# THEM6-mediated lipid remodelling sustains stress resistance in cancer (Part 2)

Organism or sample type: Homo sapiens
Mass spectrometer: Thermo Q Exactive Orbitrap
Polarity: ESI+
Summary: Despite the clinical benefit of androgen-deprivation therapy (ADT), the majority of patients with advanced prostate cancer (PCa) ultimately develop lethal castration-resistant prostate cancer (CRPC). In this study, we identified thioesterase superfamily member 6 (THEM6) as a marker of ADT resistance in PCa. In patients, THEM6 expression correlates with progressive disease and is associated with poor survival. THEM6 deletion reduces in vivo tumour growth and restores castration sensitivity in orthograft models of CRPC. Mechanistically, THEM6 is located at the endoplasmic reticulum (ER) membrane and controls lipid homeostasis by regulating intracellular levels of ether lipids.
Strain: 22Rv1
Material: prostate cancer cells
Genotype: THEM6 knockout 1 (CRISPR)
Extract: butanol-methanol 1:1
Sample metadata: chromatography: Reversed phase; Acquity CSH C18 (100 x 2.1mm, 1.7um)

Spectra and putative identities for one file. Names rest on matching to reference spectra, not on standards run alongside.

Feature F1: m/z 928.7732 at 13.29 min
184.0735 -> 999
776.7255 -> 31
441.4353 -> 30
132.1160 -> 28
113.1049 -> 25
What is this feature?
Fragments are those of a phosphatidylcholine. Mass fits PC 46:1, C54H106NO8P, as [M+H]+. Sum composition; the individual chains are not resolved.

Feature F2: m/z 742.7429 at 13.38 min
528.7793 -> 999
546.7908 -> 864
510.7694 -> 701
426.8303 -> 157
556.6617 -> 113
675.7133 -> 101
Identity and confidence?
No annotation.

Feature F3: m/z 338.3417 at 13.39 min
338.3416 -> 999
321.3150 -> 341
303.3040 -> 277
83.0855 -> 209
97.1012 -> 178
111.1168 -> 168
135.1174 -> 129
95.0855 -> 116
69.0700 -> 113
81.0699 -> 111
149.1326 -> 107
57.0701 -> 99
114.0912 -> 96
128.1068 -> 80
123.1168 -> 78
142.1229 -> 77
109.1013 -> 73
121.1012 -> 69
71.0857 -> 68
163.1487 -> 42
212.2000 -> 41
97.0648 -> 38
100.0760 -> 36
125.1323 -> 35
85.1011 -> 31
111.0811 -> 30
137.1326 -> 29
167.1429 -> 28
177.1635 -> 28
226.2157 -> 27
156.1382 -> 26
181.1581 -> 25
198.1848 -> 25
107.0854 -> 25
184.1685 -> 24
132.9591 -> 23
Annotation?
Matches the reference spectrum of FA 22:1 amide: C22H43NO, ion [M+H]+. Double-bond position and branching are not determined.

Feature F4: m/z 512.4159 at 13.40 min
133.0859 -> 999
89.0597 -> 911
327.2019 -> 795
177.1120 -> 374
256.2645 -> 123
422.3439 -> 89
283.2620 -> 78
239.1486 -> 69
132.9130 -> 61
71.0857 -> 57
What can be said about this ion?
Fragments: 327.2019 C14H31O8+, 133.0859 C6H13O3+, 89.0597 C4H9O2+. Likely formula C26H54O8 ([M+NH4]+, ion C26H58NO8+). Confidence 0.95.
Possible structures for C26H54O8 [M+NH4]+ (probability): Dodecylheptaglycol, CCCCCCCCCCCCOCCOCCOCCOCCOCCOCCOCCO: 0.30 | CCCCCCCCCCC(C)OCCOCCOCCOCCOCCOCCOCCO (in silico): 0.05 | other: 0.65

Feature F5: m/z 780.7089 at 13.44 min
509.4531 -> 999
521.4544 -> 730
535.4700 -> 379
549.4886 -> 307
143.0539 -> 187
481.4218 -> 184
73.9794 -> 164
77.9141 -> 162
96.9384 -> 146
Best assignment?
Main product ions: 549.4886 C35H65O4+, 535.4700 C34H63O4+, 521.4544 C33H61O4+. Lipid: TG 45:1 (C48H90O6, [M+NH4]+). Sum composition; the individual chains are not resolved.

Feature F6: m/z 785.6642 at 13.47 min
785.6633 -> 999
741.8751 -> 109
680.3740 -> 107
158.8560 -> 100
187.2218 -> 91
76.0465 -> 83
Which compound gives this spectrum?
Unknown.

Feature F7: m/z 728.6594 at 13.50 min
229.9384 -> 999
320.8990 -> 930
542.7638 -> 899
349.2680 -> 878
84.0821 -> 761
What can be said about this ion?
Not annotated.

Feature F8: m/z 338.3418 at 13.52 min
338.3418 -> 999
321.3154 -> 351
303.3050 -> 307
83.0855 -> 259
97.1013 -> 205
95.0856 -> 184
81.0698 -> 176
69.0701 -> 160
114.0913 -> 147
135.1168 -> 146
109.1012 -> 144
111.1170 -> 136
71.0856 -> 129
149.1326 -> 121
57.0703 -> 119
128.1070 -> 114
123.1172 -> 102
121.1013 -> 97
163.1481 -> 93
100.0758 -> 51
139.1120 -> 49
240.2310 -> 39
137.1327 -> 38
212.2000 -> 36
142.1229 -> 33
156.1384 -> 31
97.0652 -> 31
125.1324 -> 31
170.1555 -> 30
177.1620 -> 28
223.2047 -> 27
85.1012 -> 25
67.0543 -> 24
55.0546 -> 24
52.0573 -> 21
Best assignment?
Main product ions: 321.3154 C22H41O+, 303.3050 C22H39+, 83.0855 C6H11+. Lipid FA 22:1 amide (C22H43NO, [M+H]+), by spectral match.

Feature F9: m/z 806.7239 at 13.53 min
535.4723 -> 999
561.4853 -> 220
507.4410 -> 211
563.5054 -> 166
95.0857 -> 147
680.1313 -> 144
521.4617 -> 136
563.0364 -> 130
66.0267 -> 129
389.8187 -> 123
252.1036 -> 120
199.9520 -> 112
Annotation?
Main product ions: 563.5054 C36H67O4+, 535.4723 C34H63O4+, 507.4410 C32H59O4+. Likely formula C50H92O6 ([M+NH4]+, ion C50H96NO6+). Confidence 1.00.

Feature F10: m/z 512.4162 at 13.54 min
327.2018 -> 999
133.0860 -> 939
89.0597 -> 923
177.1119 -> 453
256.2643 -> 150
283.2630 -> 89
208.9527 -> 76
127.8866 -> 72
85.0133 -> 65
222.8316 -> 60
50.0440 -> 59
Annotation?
Assigned ions: 327.2018 C14H31O8+, 256.2643 C16H34NO+, 177.1119 C8H17O4+, 133.0860 C6H13O3+, 89.0597 C4H9O2+. Likely formula C26H54O8 ([M+NH4]+, ion C26H58NO8+). Confidence 0.94.
Possible structures for C26H54O8 [M+NH4]+ (probability): Dodecylheptaglycol, CCCCCCCCCCCCOCCOCCOCCOCCOCCOCCOCCO: 0.30 | CCCCCCCCCCC(C)OCCOCCOCCOCCOCCOCCOCCO (in silico): 0.05 | other: 0.65

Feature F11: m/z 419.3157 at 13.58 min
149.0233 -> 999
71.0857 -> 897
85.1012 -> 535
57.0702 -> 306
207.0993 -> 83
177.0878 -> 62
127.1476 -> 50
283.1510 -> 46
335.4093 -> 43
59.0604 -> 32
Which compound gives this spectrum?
Peaks explained: 149.0233 C8H5O3+, 71.0857 C5H11+. C26H43O4+ fits the precursor and fragments; [M+H]+ of C26H42O4. Structure not assigned.

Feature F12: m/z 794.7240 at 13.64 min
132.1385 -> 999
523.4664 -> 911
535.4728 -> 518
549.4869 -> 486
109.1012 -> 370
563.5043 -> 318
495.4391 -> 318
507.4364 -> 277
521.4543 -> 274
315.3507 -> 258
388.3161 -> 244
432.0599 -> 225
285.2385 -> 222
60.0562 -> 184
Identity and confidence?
Assigned ions: 563.5043 C36H67O4+, 549.4869 C35H65O4+, 535.4728 C34H63O4+, 109.1012 C8H13+. Composition C49H96NO6+; not identified further. Confidence 1.00.

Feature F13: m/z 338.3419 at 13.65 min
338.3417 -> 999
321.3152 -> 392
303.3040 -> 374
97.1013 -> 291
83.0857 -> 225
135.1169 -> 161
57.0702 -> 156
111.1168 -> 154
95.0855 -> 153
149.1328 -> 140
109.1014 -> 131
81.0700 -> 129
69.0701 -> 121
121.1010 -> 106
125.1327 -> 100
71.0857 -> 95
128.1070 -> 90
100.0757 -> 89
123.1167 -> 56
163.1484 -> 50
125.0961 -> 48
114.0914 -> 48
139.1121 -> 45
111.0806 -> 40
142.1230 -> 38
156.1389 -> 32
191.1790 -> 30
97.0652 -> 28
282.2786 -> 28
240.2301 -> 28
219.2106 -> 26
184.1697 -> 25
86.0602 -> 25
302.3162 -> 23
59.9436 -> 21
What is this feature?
Main product ions: 321.3152 C22H41O+, 303.3040 C22H39+, 135.1169 C10H15+, 97.1013 C7H13+, 83.0857 C6H11+, 57.0702 C4H9+. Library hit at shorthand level: FA 22:1 amide | C22H43NO | [M+H]+.

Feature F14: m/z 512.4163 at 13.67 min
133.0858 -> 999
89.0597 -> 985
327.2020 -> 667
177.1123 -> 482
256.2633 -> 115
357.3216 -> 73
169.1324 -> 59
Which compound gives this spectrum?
Main product ions: 133.0858 C6H13O3+, 89.0597 C4H9O2+. Likely formula C26H54O8 ([M+NH4]+, ion C26H58NO8+). Likely class: Organooxygen compounds. Confidence 0.96.
Possible structures for C26H54O8 [M+NH4]+ (probability): Dodecylheptaglycol, CCCCCCCCCCCCOCCOCCOCCOCCOCCOCCOCCO: 0.30 | CCCCCCCCCCC(C)OCCOCCOCCOCCOCCOCCOCCO (in silico): 0.05 | other: 0.65

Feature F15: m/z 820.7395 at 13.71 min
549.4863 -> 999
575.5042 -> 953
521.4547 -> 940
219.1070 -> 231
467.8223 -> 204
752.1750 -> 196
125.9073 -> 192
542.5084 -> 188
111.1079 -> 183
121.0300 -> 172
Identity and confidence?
Fragments: 575.5042 C37H67O4+, 549.4863 C35H65O4+, 521.4547 C33H61O4+. Level 3: TG 48:2 | C51H94O6 | [M+NH4]+. Sum composition; the individual chains are not resolved.

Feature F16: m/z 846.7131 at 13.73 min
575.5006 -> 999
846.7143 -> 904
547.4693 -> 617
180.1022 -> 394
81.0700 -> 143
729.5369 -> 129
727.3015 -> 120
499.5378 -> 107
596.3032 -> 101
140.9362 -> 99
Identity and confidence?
Unassigned.

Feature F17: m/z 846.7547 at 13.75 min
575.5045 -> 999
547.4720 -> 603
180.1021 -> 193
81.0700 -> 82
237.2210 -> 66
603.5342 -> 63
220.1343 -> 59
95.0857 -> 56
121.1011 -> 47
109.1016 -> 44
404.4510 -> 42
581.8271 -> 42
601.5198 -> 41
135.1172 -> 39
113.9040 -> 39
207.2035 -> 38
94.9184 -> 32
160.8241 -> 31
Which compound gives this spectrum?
Main product ions: 575.5045 C37H67O4+, 547.4720 C35H63O4+. Level 3: TG 50:3 | C53H96O6 | [M+NH4]+.

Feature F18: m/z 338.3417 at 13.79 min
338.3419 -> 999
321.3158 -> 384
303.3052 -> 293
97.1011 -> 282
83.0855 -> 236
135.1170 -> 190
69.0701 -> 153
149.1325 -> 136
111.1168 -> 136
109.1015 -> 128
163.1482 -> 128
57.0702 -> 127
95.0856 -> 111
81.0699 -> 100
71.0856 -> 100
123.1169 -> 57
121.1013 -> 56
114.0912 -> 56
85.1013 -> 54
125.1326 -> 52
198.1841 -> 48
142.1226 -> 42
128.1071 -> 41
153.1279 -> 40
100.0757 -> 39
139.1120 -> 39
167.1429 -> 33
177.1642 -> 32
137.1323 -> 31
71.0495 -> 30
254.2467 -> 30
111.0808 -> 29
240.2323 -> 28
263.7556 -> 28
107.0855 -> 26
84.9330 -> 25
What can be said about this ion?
Lipid FA 22:1 amide (C22H43NO, [M+H]+), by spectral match.
